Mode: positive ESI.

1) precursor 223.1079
- up to 10%: 58.0657 [C3H8N+], 70.0655, 84.0812, 101.0598, 121.0844, 131.0496 [C9H7O+ (C2H8N2O2 lost)], 149.0600 [C9H9O2+ (piece *C(Cc1ccccc1)C(=O)O)], 167.0901, 205.0970 [C11H13N2O2+ (H2O lost)], 205.1345, 223.1086 [C11H15N2O3+ (precursor)]
- over 10%: 120.0811 [C8H10N+ phenylalanine immonium], 166.0865 [C9H12NO2+ (piece *NC(Cc1ccccc1)C(=O)O)], 177.1026 [C10H13N2O+ (CH2O2 lost)]
Result: Glycyl-L-phenylalanine, C11H14N2O3, [M+H]+, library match (level 2). SMILES NCC(=O)NC(Cc1ccccc1)C(=O)O. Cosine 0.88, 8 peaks. Retention 52 s.

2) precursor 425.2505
- up to 10%: 127.0869 [C6H11N2O+], 172.1085 [C7H14N3O2+], 200.1405 [C9H18N3O2+], 210.1235 [C10H16N3O2+]
- over 10%: 70.0655 [C4H8N+], 72.0811 [C4H10N+], 115.0869 [C5H11N2O+], 129.1025 [C6H13N2O+], 141.1026 [C7H13N2O+], 155.0816 [C7H11N2O2+], 169.0973 [C8H13N2O2+], 226.1192 [C10H16N3O3+], 269.1605 [C12H21N4O3+], 297.1937 [C14H25N4O3+]
Result: Likely formula C19H32N6O5 ([M+H]+, ion C19H33N6O5+). Estimated probability 0.95. Retention 53 s.

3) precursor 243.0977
- up to 10%: 72.0811 [C4H10N+], 97.0652 [C6H9O+], 99.0633, 115.0867 [C5H11N2O+], 129.1024 [C6H13N2O+], 183.1137, 198.1323
- over 10%: 70.0655 [C4H8N+], 84.0809 [C5H10N+], 86.0965 [C5H12N+], 98.0602 [C5H8NO+], 116.0708 [C5H10NO2+], 126.0553 [C6H8NO2+], 197.1288
Result: Likely formula C10H14N2O5 ([M+H]+, ion C10H15N2O5+). Likely class: Carboxylic acids and derivatives. Estimated probability 0.99. Retention 53 s.

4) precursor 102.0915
- up to 10%: 56.9654, 72.0812 [C4H10N+ (CH2O lost)], 74.0606 [C3H8NO+ (C2H4 lost)], 79.0180, 84.0447, 84.0812 [C5H10N+ (H2O lost)], 85.0651 [C5H9O+ (NH3 lost)], 97.0078
- over 10%: 57.0704 [C4H9+ (CH3NO lost)], 58.0657 [C3H8N+ (C2H4O lost)], 60.0449 [C2H6NO+ (C3H6 lost)], 74.0968 [C4H12N+ (CO lost)], 84.9599, 102.0916 [C5H12NO+ (precursor)]
Result: Composition C5H12NO+; not identified further. Estimated probability 1.00. Retention 53 s.

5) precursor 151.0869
- over 10%: 59.0734, 80.0497 [C5H6N+ (C3H5NO lost)], 81.0337 [C5H5O+ (C3H6N2 lost)], 84.0810 [C5H10N+ (C3HNO lost)], 93.0700 [C7H9+ (CH2N2O lost)], 95.0494 [C6H7O+ (C2H4N2 lost)], 102.0222, 110.0607 [C6H8NO+ (C2H3N lost)], 111.0808 [C7H11O+ (CN2 lost)], 112.0064, 124.0759 [C7H10NO+ (HCN lost)], 126.0915, 130.0170, 136.0762
Result: Composition C8H11N2O+; not identified further. Estimated probability 0.99. Retention 55 s.
Possible structures for C8H12N2O2 [M+H-H2O]+ (probability): Hexamethylene diisocyanate, O=C=NCCCCCCN=C=O (0.15); something else (0.85)

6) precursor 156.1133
- up to 10%: 70.0655, 95.0857, 97.0649 [C6H9O+ (CH5N3 lost)], 99.0443, 110.0599, 112.0758, 114.0549, 114.0914 [C6H12NO+ (CH2N2 lost)], 124.0760, 138.0557
- over 10%: 86.0966 [C5H12N+ (C2H2N2O lost)], 128.1184 [C6H14N3+ (CO lost)], 138.0918, 156.1134 [C7H14N3O+ (precursor)]
Result: Likely formula C7H13N3O ([M+H]+, ion C7H14N3O+). Estimated probability 0.95. Retention 56 s.
Possible structures for C7H13N3O [M+H]+ (probability): 2-amino-4-(2-methylpropyl)-1,4-dihydroimidazol-5-one, CC(C)CC1N=C(N)NC1=O (0.23); 2-amino-4-butyl-1,4-dihydroimidazol-5-one, CCCCC1N=C(N)NC1=O (0.08); 4-imino-5-(2-methylpropyl)imidazolidin-2-one, CC(C)CC1NC(=O)NC1=N (0.04); something else (0.65)

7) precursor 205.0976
- up to 10%: 81.0701, 118.0651 [C8H8N+ (C3H5NO2 lost)], 120.0812, 123.0806, 132.0808 [C9H10N+ (C2H3NO2 lost)], 141.0914, 159.0919 [C10H11N2+ (CH2O2 lost)], 170.0904, 189.0741
- over 10%: 109.0650, 144.0807 [C10H10N+ (CH3NO2 lost)], 146.0604 [C9H8NO+ (C2H5NO lost)], 169.0863, 188.0710 [C11H10NO2+ (NH3 lost)]
Result: Formula C11H12N2O2, ion [M+H]+. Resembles Tryptophan (NC(Cc1c[nH]c2ccccc12)C(=O)O) but not peak for peak; possibly an isomer. Could also be O=C(O)CNCc1c[nH]c2ccccc12. Class: Organoheterocyclic compounds > Indoles and derivatives. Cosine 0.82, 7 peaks. Retention 56 s.

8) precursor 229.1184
- up to 10%: 98.0601, 138.0920 [C8H12NO+ (C2H5NO3 lost)], 169.0973
- over 10%: 70.0655 [C4H8N+], 72.0811 [C4H10N+], 84.0446 [C4H6NO+], 86.0966 [C5H12N+], 115.0868, 116.0709 [C5H10NO2+], 118.0865 [C5H12NO2+], 126.0917, 183.1134 [C9H15N2O2+ (CH2O2 lost)], 183.1494, 211.1087 [C10H15N2O3+ (H2O lost)]
Result: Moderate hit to Pyroglutamylvaline, CC(C)C(NC(=O)C1CCC(=O)N1)C(=O)O; C10H16N2O4 as [M+H]+. The formula is firmer than the structure. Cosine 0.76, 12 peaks. Retention 57 s.

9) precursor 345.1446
- up to 10%: 72.0813, 86.0964, 119.0494 [C8H7O+], 129.1027, 137.0796, 155.0821, 165.0547 [C9H9O3+], 173.0923, 182.0817 [C9H12NO3+], 187.1075, 281.1604
- over 10%: 70.0655, 115.0869, 136.0761 [C8H10NO+]
Result: Formula C18H20N2O5, ion [M+H]+. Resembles Tyr-Tyr (NC(Cc1ccc(O)cc1)C(=O)NC(Cc1ccc(O)cc1)C(=O)O) but not peak for peak; possibly an isomer. Compound class: Organic acids and derivatives / Carboxylic acids and derivatives. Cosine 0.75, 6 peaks. Retention 57 s.

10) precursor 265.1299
- up to 10%: 72.0811, 80.0498 [C5H6N+], 84.0807, 123.0553 [C6H7N2O+], 127.0864, 137.1076, 155.0817 [C7H11N2O2+], 169.0861 [C9H13O3+ (C3H4N4 lost)], 172.1079 [C7H14N3O2+ (C5H3NO lost)]
- over 10%: 70.0655 [C4H8N+], 94.0289 [C5H4NO+], 115.0869 [C5H11N2O+], 151.0505 [C7H7N2O2+]
Result: Likely formula C12H16N4O3 ([M+H]+, ion C12H17N4O3+). Likely class: Carboxylic acids and derivatives. Estimated probability 0.97. Retention 60 s.

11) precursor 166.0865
- up to 10%: 108.0527, 125.0714, 145.0102, 150.0917
- over 10%: 70.0655 [C4H8N+ (C5H4O2 lost)], 81.0701 [C6H9+ (C3H3NO2 lost)], 84.9599, 108.0445 [C6H6NO+ (C3H6O lost)], 109.0650 [C7H9O+ (C2H3NO lost)], 111.0442 [C6H7O2+ (C3H5N lost)], 122.0604 [C7H8NO+ (C2H4O lost)], 123.0807, 126.0554 [C6H8NO2+ (C3H4 lost)], 150.0552 [C8H8NO2+ (CH4 lost)]
Result: Composition C9H12NO2+; not identified further. Estimated probability 0.99. Retention 60 s.

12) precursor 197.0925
- up to 10%: 112.0760 [C6H10NO+ (C3H3NO2 lost)], 127.0871 [C6H11N2O+ (C3H2O2 lost)], 152.0706 [C8H10NO2+ (CH3NO lost)], 153.0661 [C7H9N2O2+ (C2H4O lost)], 166.0978
- over 10%: 70.0655 [C4H8N+], 94.0288 [C5H4NO+], 125.0714 [C6H9N2O+ (C3H4O2 lost)], 137.0712 [C7H9N2O+ (C2H4O2 lost)], 151.0507 [C7H7N2O2+ (C2H6O lost)], 151.0867 [C8H11N2O+ (CH2O2 lost)], 179.0820 [C9H11N2O2+ (H2O lost)], 179.1186, 197.0927 [C9H13N2O3+ (precursor)]
Result: Composition C9H13N2O3+; not identified further. Estimated probability 1.00. Retention 61 s.

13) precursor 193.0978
- up to 10%: 68.0497 [C4H6N+], 70.0655 [C4H8N+], 96.0444 [C5H6NO+ (C5H7NO lost)], 114.0553 [C5H8NO2+ (C5H5N lost)], 120.0811, 134.0967 [C9H12N+ (CHNO2 lost)], 135.0444 [C8H7O2+ (C2H6N2 lost)], 148.0760 [C9H10NO+ (CH3NO lost)], 149.0713 [C8H9N2O+ (C2H4O lost)], 166.1055, 176.1077
- over 10%: 137.1079 [C8H13N2+ (C2O2 lost)], 165.1026 [C9H13N2O+ (CO lost)], 193.0977 [C10H13N2O2+ (precursor)]
Result: Tentative composition C10H13N2O2+. Estimated probability 0.86. Retention 65 s.
Possible structures (probability): O=C1C2CCCN2C(=O)C2=CCCN12 as [M+H]+ (in silico) (0.13); Pelopurin A, O=C1C2CCCN2C(=O)C2(O)CCCN12 as [M+H-H2O]+ (0.04); something else (0.83)

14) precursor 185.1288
- up to 10%: 112.0759 [C6H10NO+ (C3H7NO lost)], 114.0552 [C5H8NO2+ (C4H9N lost)], 114.9562, 117.9799, 123.0808, 140.1074 [C8H14NO+ (CH3NO lost)], 167.1183 [C9H15N2O+ (H2O lost)], 168.1026 [C9H14NO2+ (NH3 lost)], 185.1289 [C9H17N2O2+ (precursor)]
- over 10%: 70.0655 [C4H8N+], 72.0811 [C4H10N+], 84.9598, 109.0650 [C7H9O+ (C2H8N2O lost)], 129.1026 [C6H13N2O+ (C3H4O lost)]
Result: Composition C9H17N2O2+; not identified further. Estimated probability 0.99. Retention 65 s.

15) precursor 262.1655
- up to 10%: 70.0656, 84.0809, 97.0648 [C6H9O+], 115.0869, 120.0811, 121.1012 [C9H13+], 170.0903, 203.0826, 245.0921
- over 10%: 101.0598 [C5H9O2+], 109.0649 [C7H9O+], 123.0808, 169.0862 [C9H13O3+ (C3H11NO2 lost)], 227.1282 [C12H19O4+ (H2O + NH3 lost)]
Result: Likely formula C12H20O5 ([M+NH4]+, ion C12H24NO5+). Estimated probability 0.94. Retention 70 s.

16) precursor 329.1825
- up to 10%: 72.0812 [C4H10N+], 86.0603 [C4H8NO+], 87.0555 [C3H7N2O+], 129.0664 [C5H9N2O2+], 155.0818 [C7H11N2O2+], 312.1558 [C14H22N3O5+ (NH3 lost)]
- over 10%: 60.0449 [C2H6NO+], 70.0656 [C4H8N+], 84.0445 [C4H6NO+], 86.0967 [C5H12N+], 105.0662 [C3H9N2O2+], 129.1026 [C6H13N2O+], 197.1291 [C10H17N2O2+], 225.1243 [C11H17N2O3+]
Result: Likely formula C14H24N4O5 ([M+H]+, ion C14H25N4O5+). Estimated probability 0.89. Retention 70 s.
Possible structures for C14H24N4O5 [M+H]+ (probability): CC(C)CC(NC(=O)C1CCC(=O)N1)C(=O)NC(CO)C(N)=O (in silico) (0.10); something else (0.90)

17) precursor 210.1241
- up to 10%: 70.0656 [C4H8N+], 84.0809 [C5H10N+], 105.0336 [C7H5O+], 127.0869 [C6H11N2O+ (C4H5NO lost)], 153.1025 [C8H13N2O+ (C2H3NO lost)], 164.0823 [C8H10N3O+ (C2H6O lost)], 193.1347
- over 10%: 72.0813 [C4H10N+], 87.0443 [C4H7O2+], 112.0398 [C5H6NO2+ (C5H10N2 lost)], 149.0600 [C9H9O2+ (CH7N3 lost)], 165.1027 [C9H13N2O+ (CH3NO lost)], 193.0978 [C10H13N2O2+ (NH3 lost)], 210.1245 [C10H16N3O2+ (precursor)]
Result: Composition C10H16N3O2+; not identified further. Estimated probability 0.97. Retention 70 s.

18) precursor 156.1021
- up to 10%: 72.0812 [C4H10N+ (C4H4O2 lost)], 86.0602 [C4H8NO+ (C4H6O lost)], 93.0700 [C7H9+ (CH5NO2 lost)], 111.0810 [C7H11O+ (CH3NO lost)], 125.0714
- over 10%: 70.0655 [C4H8N+ (C4H6O2 lost)], 95.0855 [C7H11+ (CH3NO2 lost)], 97.0652 [C6H9O+ (C2H5NO lost)], 98.0603 [C5H8NO+ (C3H6O lost)], 99.0442 [C5H7O2+ (C3H7N lost)], 114.0917 [C6H12NO+ (C2H2O lost)], 124.0760 [C7H10NO+ (CH4O lost)], 138.0918 [C8H12NO+ (H2O lost)], 156.1022 [C8H14NO2+ (precursor)]
Result: Composition C8H14NO2+; not identified further. Estimated probability 1.00. Retention 71 s.

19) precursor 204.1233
- up to 10%: 86.0965, 99.0808, 101.0599, 107.0493, 110.0684, 127.0756 [C7H11O2+ (C2H7NO2 lost)], 132.1021, 170.0894
- over 10%: 81.0702 [C6H9+], 109.0651 [C7H9O+ (C2H9NO3 lost)], 111.0442 [C6H7O2+ (C3H11NO2 lost)], 123.0807, 141.0913 [C8H13O2+ (CH5NO2 lost)], 169.0862 [C9H13O3+ (H2O + NH3 lost)]
Result: Likely formula C9H14O4 ([M+NH4]+, ion C9H18NO4+). Likely class: Lactones. Estimated probability 0.98. Retention 72 s.
Possible structures for C9H14O4 [M+NH4]+ (probability): 3-(2,2-dimethyl-5-oxooxolan-3-yl)propanoic acid, CC1(C)OC(=O)CC1CCC(=O)O (0.06); 3-hydroxy-5,5-dimethyl-3-(2-oxopropyl)oxolan-2-one, CC(=O)CC1(O)CC(C)(C)OC1=O (0.04); something else (0.90)

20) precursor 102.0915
- up to 10%: 55.0547 [C4H7+ (CH5NO lost)], 56.9653, 57.0704 [C4H9+ (CH3NO lost)], 60.0449 [C2H6NO+ (C3H6 lost)], 74.0603 [C3H8NO+ (C2H4 lost)], 84.9598, 87.0681, 97.0075
- over 10%: 53.0391 [C4H5+ (CH7NO lost)], 58.0656 [C3H8N+ (C2H4O lost)], 70.0655 [C4H8N+ (CH4O lost)], 74.0967 [C4H12N+ (CO lost)], 85.0651 [C5H9O+ (NH3 lost)], 102.0915 [C5H12NO+ (precursor)]
Result: Composition C5H12NO+; not identified further. Estimated probability 1.00. Retention 74 s.

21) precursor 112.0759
- up to 10%: 55.0548, 58.0292 [C2H4NO+ (C4H6 lost)], 69.0703 [C5H9+ (HNCO lost)], 72.0812, 96.0443, 96.0809
- over 10%: 70.0655 [C4H8N+ (C2H2O lost)], 72.9375, 83.0494 [C5H7O+ (CH3N lost)]
Result: Composition C6H10NO+; not identified further. Estimated probability 1.00. Retention 74 s.
Possible structures (probability): 3-methyl-N-methylidenebut-2-enamide, C=NC(=O)C=C(C)C as [M+H]+ (0.11); N-(hydroxymethyl)-3-methylbut-2-enamide, CC(C)=CC(=O)NCO as [M+H-H2O]+ (0.04); something else (0.85)

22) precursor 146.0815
- up to 10%: 53.0391, 55.0548, 71.0688, 87.0680, 96.0445 [C5H6NO+ (CH6O2 lost)], 103.0948, 115.0586, 128.0709, 146.0814 [C6H12NO3+ (precursor)]
- over 10%: 70.0655 [C4H8N+ (C2H4O3 lost)], 85.0650 [C5H9O+ (CH3NO2 lost)], 102.0915 [C5H12NO+ (CO2 lost)], 114.0552 [C5H8NO2+ (CH4O lost)]
Result: Likely formula C6H11NO3 ([M+H]+, ion C6H12NO3+). Estimated probability 0.90. Retention 74 s.

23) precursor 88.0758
- up to 10%: 53.0391 [C4H5+ (H2O + NH3 lost)], 56.9653, 60.0449, 72.9986
- over 10%: 70.0655 [C4H8N+ (H2O lost)], 71.0496 [C4H7O+ (NH3 lost)], 88.0759 [C4H10NO+ (precursor)]
Result: Composition C4H10NO+; not identified further. Estimated probability 1.00. Retention 75 s.

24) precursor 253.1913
- up to 10%: 70.0655 [C4H8N+], 72.0811, 81.0703 [C6H9+], 98.0602, 114.0550, 138.0553 [C7H8NO2+], 169.0612, 181.1062, 207.1491 [C12H19N2O+ (C2H6O lost)], 236.1407, 236.1638
- over 10%: 123.1171 [C9H15+], 180.1023 [C10H14NO2+ (C4H11N lost)], 253.1913 [C14H25N2O2+ (precursor)]
Result: Likely formula C14H24N2O2 ([M+H]+, ion C14H25N2O2+). Estimated probability 0.88. Retention 75 s.
Possible structures for C14H24N2O2 [M+H]+ (probability): 1-(2,2,6,6-tetramethylpiperidin-4-yl)piperidine-2,6-dione, CC1(C)CC(N2C(=O)CCCC2=O)CC(C)(C)N1 (0.13); CC1CC(=O)N(C2CC(C)(C)NC(C)(C)C2)C1=O (0.12); something else (0.75)

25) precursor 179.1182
- up to 10%: 73.0287, 106.0725, 123.1000, 134.0600, 138.0908, 147.0555, 151.0867 [C8H11N2O+ (C2H4 lost)], 152.1077, 155.8186, 161.0708
- over 10%: 105.0339 [C7H5O+ (C3H10N2 lost)], 105.0701 [C8H9+ (C2H6N2O lost)], 122.0967 [C8H12N+ (C2H3NO lost)], 179.1183 [C10H15N2O+ (precursor)]
Result: Composition C10H15N2O+; not identified further. Likely class: Carboxylic acids and derivatives. Estimated probability 1.00. Retention 77 s.

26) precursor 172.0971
- up to 10%: 70.0654 [C4H8N+], 84.9599, 86.0968 [C5H12N+ (C3H2O3 lost)], 93.0701 [C7H9+ (CH5NO3 lost)], 100.1120 [C6H14N+ (C2O3 lost)], 107.0856, 116.0710 [C5H10NO2+ (C3H4O lost)], 126.0918 [C7H12NO+ (CH2O2 lost)], 128.1071 [C7H14NO+ (CO2 lost)], 153.0913
- over 10%: 111.0807 [C7H11O+ (CH3NO2 lost)], 125.0965, 154.0865 [C8H12NO2+ (H2O lost)], 172.0986 [C8H14NO3+ (precursor)]
Result: Likely formula C8H13NO3 ([M+H]+, ion C8H14NO3+). Estimated probability 0.98. Retention 78 s.

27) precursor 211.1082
- up to 10%: 70.0654 [C4H8N+], 86.0967 [C5H12N+], 94.0289 [C5H4NO+], 100.0756 [C5H10NO+], 117.1025, 150.0914 [C9H12NO+ (CH3NO2 lost)], 166.0867 [C9H12NO2+ (CH3NO lost)], 192.0856, 193.1338
- over 10%: 105.0338 [C7H5O+], 139.0869 [C7H11N2O+ (C3H4O2 lost)], 149.0599 [C9H9O2+ (CH6N2O lost)], 165.1028 [C9H13N2O+ (CH2O2 lost)], 211.1081 [C10H15N2O3+ (precursor)]
Result: Likely formula C10H14N2O3 ([M+H]+, ion C10H15N2O3+). Estimated probability 0.75. Retention 80 s.
Possible structures for C10H14N2O3 [M+H]+ (probability): Cyclic-Pro-hyp, O=C1C2CC(O)CN2C(=O)C2CCCN12 (0.04); 3-methyl-2-(1H-pyrrole-2-carbonylamino)butanoic acid, CC(C)C(NC(=O)c1ccc[nH]1)C(=O)O (0.04); Pelopurin A, O=C1C2CCCN2C(=O)C2(O)CCCN12 (0.03); something else (0.89)

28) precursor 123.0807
- up to 10%: 55.0183 [C3H3O+ (C5H8 lost)], 67.0546 [C5H7+ (C3H4O lost)], 79.0541 [C6H7+ (C2H4O lost)], 90.0406, 95.0854 [C7H11+ (CO lost)], 96.0444
- over 10%: 123.0807
Result: Composition C8H11O+; not identified further. Estimated probability 0.97. Retention 81 s.
Possible structures for C8H10O [M+H]+ (probability): cyclohepta-1,5-diene-1-carbaldehyde, O=CC1=CCCC=CC1 (0.07); 3-methyl-4-prop-1-enylfuran, CC=Cc1cocc1C (0.07); 4-ethenylhexa-1,4-dien-3-one, C=CC(=O)C(C=C)=CC (0.03); something else (0.83)

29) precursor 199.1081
- up to 10%: 70.0655 [C4H8N+], 86.0965 [C5H12N+], 112.0758 [C6H10NO+ (C3H5NO2 lost)], 115.0863 [C5H11N2O+ (C4H4O2 lost)], 128.9510, 130.9667, 139.0868 [C7H11N2O+ (C2H4O2 lost)], 153.1026 [C8H13N2O+ (CH2O2 lost)], 154.0864 [C8H12NO2+ (CH3NO lost)], 176.9598
- over 10%: 72.0811 [C4H10N+], 129.1025 [C6H13N2O+ (C3H2O2 lost)], 148.9769, 199.1089 [C9H15N2O3+ (precursor)]
Result: Composition C9H15N2O3+; not identified further. Likely class: Carboxylic acids and derivatives. Estimated probability 1.00. Retention 82 s.

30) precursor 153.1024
- up to 10%: 67.0547 [C5H7+ (C3H6N2O lost)], 80.0497 [C5H6N+ (C3H7NO lost)], 85.0844, 86.0964 [C5H12N+ (C3HNO lost)], 95.0491 [C6H7O+ (C2H6N2 lost)], 95.0859 [C7H11+ (CH2N2O lost)], 108.0811 [C7H10N+ (CH3NO lost)], 111.0555 [C5H7N2O+ (C3H6 lost)], 112.0760 [C6H10NO+ (C2H3N lost)], 136.0762 [C8H10NO+ (NH3 lost)], 136.1125, 138.0792 [C7H10N2O+•]
- over 10%: 84.0809 [C5H10N+ (C3H3NO lost)], 153.1025 [C8H13N2O+ (precursor)]
Result: Likely formula C8H12N2O ([M+H]+, ion C8H13N2O+). Estimated probability 0.95. Retention 83 s.

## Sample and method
Sample origin: Homo sapiens
Mass spectrometer: Q Exactive
Study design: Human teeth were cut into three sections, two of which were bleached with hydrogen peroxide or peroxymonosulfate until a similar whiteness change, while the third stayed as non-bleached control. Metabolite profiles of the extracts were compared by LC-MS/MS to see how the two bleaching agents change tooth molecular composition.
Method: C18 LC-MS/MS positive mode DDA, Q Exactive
Treatment: peroxymonosulfate bleaching
Material: tooth crown (enamel and dentin)
Title: phase 3 300 human teeth samples
Repository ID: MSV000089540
